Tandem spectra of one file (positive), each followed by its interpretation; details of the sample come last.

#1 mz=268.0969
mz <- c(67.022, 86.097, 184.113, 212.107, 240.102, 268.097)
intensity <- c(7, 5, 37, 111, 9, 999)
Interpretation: The ion is C16H14NO3+. Likely class: Coumarins and derivatives. Elutes at 560 s.
Ranked candidates: Coumarin 343, O=C(O)c1cc2cc3c4c(c2oc1=O)CCCN4CCC3 as [M+H-H2O]+ 30%; Cc1cc(=O)oc2c1c(=O)n1c3c(cccc23)CCC1 as [M+H]+ 4%; other 66%
Annotated peaks: m/z 184.113 C13H14N+; m/z 212.107 C14H14NO+; m/z 240.102 C15H14NO2+; m/z 268.097 C16H14NO3+ (precursor)

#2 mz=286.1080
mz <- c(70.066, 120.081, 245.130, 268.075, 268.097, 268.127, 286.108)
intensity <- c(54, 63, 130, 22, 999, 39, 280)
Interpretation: The ion is C16H16NO4+. Elutes at 562 s.
Annotated peaks: m/z 70.066 C4H8N+; m/z 120.081 C8H10N+; m/z 268.097 C16H14NO3+; m/z 286.108 C16H16NO4+ (precursor)

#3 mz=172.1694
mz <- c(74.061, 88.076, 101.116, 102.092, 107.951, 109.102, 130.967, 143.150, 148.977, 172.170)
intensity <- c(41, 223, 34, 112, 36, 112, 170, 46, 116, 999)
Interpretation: C10H22NO+; most likely C10H21NO as [M+H]+. No structure assigned. Elutes at 568 s.
Ranked candidates for C10H21NO [M+H]+: Decanamide, CCCCCCCCCC(N)=O 12%; N,N-Dimethyloctanamide, CCCCCCCC(=O)N(C)C 7%; other 81%
Annotated peaks: m/z 74.061 C3H8NO+; m/z 88.076 C4H10NO+; m/z 102.092 C5H12NO+; m/z 109.102 C8H13+; m/z 172.170 C10H22NO+ (precursor)

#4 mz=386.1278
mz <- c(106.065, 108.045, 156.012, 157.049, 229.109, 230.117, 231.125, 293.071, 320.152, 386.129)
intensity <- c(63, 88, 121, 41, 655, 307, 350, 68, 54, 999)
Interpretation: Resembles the [M+H]+ spectrum of Sulfapyrazole (Cc1cc(NS(=O)(=O)c2ccc(N)cc2)n(-c2ccccc2)n1, m/z 329.1067); the precursor differs by +C2H3NO. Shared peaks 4, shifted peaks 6. So [M+H]+ of C18H19N5O3S. Treat the relationship as a lead only. Elutes at 584 s.
Annotated peaks: m/z 106.065 C7H8N+; m/z 108.045 C6H6NO+; m/z 156.012 C6H6NO2S+; m/z 229.109 C12H13N4O+; m/z 230.117 C12H14N4O+•; m/z 231.125 C12H15N4O+; m/z 293.071 C12H13N4O3S+; m/z 386.129 C18H20N5O3S+ (precursor)

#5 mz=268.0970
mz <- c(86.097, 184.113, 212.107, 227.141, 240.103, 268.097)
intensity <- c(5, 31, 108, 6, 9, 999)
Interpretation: The ion is C16H14NO3+. Likely class: Coumarins and derivatives. Elutes at 614 s.
Ranked candidates: Coumarin 343, O=C(O)c1cc2cc3c4c(c2oc1=O)CCCN4CCC3 as [M+H-H2O]+ 30%; Cc1cc(=O)oc2c1c(=O)n1c3c(cccc23)CCC1 as [M+H]+ 4%; other 66%
Annotated peaks: m/z 184.113 C13H14N+; m/z 212.107 C14H14NO+; m/z 240.103 C15H14NO2+; m/z 268.097 C16H14NO3+ (precursor)

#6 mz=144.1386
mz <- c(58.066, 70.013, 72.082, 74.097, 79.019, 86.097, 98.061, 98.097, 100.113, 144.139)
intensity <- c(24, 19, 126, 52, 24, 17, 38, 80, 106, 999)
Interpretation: C8H18NO+; most likely C8H17NO as [M+H]+. No structure assigned. Elutes at 661 s.
Ranked candidates for C8H17NO [M+H]+: 3-(diethylamino)butan-2-one, CCN(CC)C(C)C(C)=O 26%; other 74%
Annotated peaks: m/z 58.066 C3H8N+; m/z 72.082 C4H10N+; m/z 74.097 C4H12N+; m/z 86.097 C5H12N+; m/z 98.097 C6H12N+; m/z 100.113 C6H14N+; m/z 144.139 C8H18NO+ (precursor)

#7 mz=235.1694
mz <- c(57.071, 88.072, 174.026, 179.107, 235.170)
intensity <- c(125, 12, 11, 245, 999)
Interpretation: C15H23O2+; most likely C15H22O2 as [M+H]+. No structure assigned. Elutes at 664 s.
Ranked candidates for C15H22O2 [M+H]+: 3,5-Ditert-butyl-4-hydroxybenzaldehyde, CC(C)(C)c1cc(C=O)cc(C(C)(C)C)c1O 32%; butan-2-yl 4-tert-butylbenzoate, CCC(C)OC(=O)c1ccc(C(C)(C)C)cc1 6%; 3,5-Di-tert-butylsalicylaldehyde, CC(C)(C)c1cc(C=O)c(O)c(C(C)(C)C)c1 4%; other 58%
Annotated peaks: m/z 57.071 C4H9+; m/z 179.107 C11H15O2+; m/z 235.170 C15H23O2+ (precursor)

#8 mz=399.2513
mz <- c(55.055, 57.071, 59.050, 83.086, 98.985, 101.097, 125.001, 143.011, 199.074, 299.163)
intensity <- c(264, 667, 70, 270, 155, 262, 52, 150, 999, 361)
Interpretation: Tri(butoxyethyl)phosphate, CCCCOCCOP(=O)(OCCOCCCC)OCCOCCCC; C18H39O7P, [M+H]+. No standard was run. Likely class: Organic phosphoric acids and derivatives. Elutes at 669 s.
Ranked candidates for C18H39O7P [M+H]+: Tri(butoxyethyl)phosphate, CCCCOCCOP(=O)(OCCOCCCC)OCCOCCCC 97%; other 3%
Annotated peaks: m/z 55.055 C4H7+; m/z 57.071 C4H9+ (*CCCC); m/z 59.050 C3H7O+; m/z 83.086 C6H11+; m/z 98.985 H4O4P+; m/z 101.097 C6H13O+ (*CCOCCCC); m/z 125.001 C2H6O4P+; m/z 143.011 C2H8O5P+; m/z 199.074 C6H16O5P+; m/z 299.163 C12H28O6P+ (*OP(=O)(OCCOCCCC)OCCOCCCC)

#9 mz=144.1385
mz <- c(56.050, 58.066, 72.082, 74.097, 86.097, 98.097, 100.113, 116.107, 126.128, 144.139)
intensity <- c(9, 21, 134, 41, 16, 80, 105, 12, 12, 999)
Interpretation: C8H18NO+; most likely C8H17NO as [M+H]+. No structure assigned. Elutes at 711 s.
Ranked candidates for C8H17NO [M+H]+: 3-(diethylamino)butan-2-one, CCN(CC)C(C)C(C)=O 26%; other 74%
Annotated peaks: m/z 56.050 C3H6N+; m/z 58.066 C3H8N+; m/z 72.082 C4H10N+; m/z 74.097 C4H12N+; m/z 86.097 C5H12N+; m/z 98.097 C6H12N+; m/z 100.113 C6H14N+; m/z 116.107 C6H14NO+; m/z 126.128 C8H16N+; m/z 144.139 C8H18NO+ (precursor)

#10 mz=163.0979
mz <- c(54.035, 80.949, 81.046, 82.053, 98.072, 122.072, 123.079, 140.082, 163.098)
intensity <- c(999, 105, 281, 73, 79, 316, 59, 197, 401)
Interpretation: The ion is C8H11N4+. Elutes at 762 s.
Annotated peaks: m/z 54.035 C3H4N+; m/z 81.046 C4H5N2+; m/z 98.072 C4H8N3+; m/z 122.072 C6H8N3+; m/z 163.098 C8H11N4+ (precursor)

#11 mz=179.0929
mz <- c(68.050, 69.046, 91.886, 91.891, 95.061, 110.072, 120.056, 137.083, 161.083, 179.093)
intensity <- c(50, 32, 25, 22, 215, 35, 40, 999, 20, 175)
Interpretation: The ion is C8H11N4O+. Elutes at 768 s.
Annotated peaks: m/z 68.050 C4H6N+; m/z 95.061 C5H7N2+; m/z 120.056 C6H6N3+; m/z 137.083 C6H9N4+; m/z 179.093 C8H11N4O+ (precursor)

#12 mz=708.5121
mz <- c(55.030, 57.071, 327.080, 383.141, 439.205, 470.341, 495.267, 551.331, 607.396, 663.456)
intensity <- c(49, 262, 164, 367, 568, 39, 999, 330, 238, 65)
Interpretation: Unassigned. Elutes at 788 s.

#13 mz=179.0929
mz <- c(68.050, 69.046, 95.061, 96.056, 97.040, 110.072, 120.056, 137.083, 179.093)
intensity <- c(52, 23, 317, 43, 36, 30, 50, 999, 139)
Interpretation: C8H11N4O+; most likely C8H10N4O as [M+H]+. No structure assigned. Elutes at 796 s.
Annotated peaks: m/z 68.050 C4H6N+; m/z 95.061 C5H7N2+; m/z 96.056 C4H6N3+; m/z 120.056 C6H6N3+; m/z 137.083 C6H9N4+; m/z 179.093 C8H11N4O+ (precursor)

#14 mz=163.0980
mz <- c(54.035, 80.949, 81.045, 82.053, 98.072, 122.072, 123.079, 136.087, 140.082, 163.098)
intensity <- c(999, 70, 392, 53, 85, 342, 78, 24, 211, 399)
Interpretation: The ion is C8H11N4+. Elutes at 809 s.
Annotated peaks: m/z 54.035 C3H4N+; m/z 81.045 C4H5N2+; m/z 98.072 C4H8N3+; m/z 122.072 C6H8N3+; m/z 163.098 C8H11N4+ (precursor)

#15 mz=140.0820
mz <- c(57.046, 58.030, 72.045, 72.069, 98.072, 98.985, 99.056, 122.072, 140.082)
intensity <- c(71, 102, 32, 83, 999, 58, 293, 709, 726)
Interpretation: C6H10N3O+; most likely C6H9N3O as [M+H]+. No structure assigned. Likely class: Organonitrogen compounds. Elutes at 815 s.
Annotated peaks: m/z 57.046 C2H5N2+; m/z 58.030 C2H4NO+; m/z 98.072 C4H8N3+; m/z 99.056 C4H7N2O+; m/z 122.072 C6H8N3+; m/z 140.082 C6H10N3O+ (precursor)

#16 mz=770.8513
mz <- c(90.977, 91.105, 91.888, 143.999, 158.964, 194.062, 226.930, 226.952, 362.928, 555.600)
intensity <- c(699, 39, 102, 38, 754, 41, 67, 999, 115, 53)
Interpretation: No annotation. Elutes at 836 s.

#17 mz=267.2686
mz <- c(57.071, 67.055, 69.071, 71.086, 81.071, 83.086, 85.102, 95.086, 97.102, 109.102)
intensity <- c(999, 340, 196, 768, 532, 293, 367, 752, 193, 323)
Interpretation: The ion is C18H35O+. Likely class: Fatty Acyls. Elutes at 926 s.
Annotated peaks: m/z 57.071 C4H9+; m/z 67.055 C5H7+; m/z 69.071 C5H9+; m/z 71.086 C5H11+; m/z 81.071 C6H9+; m/z 83.086 C6H11+; m/z 85.102 C6H13+; m/z 95.086 C7H11+; m/z 97.102 C7H13+; m/z 109.102 C8H13+

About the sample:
MS platform: Q Exactive
Study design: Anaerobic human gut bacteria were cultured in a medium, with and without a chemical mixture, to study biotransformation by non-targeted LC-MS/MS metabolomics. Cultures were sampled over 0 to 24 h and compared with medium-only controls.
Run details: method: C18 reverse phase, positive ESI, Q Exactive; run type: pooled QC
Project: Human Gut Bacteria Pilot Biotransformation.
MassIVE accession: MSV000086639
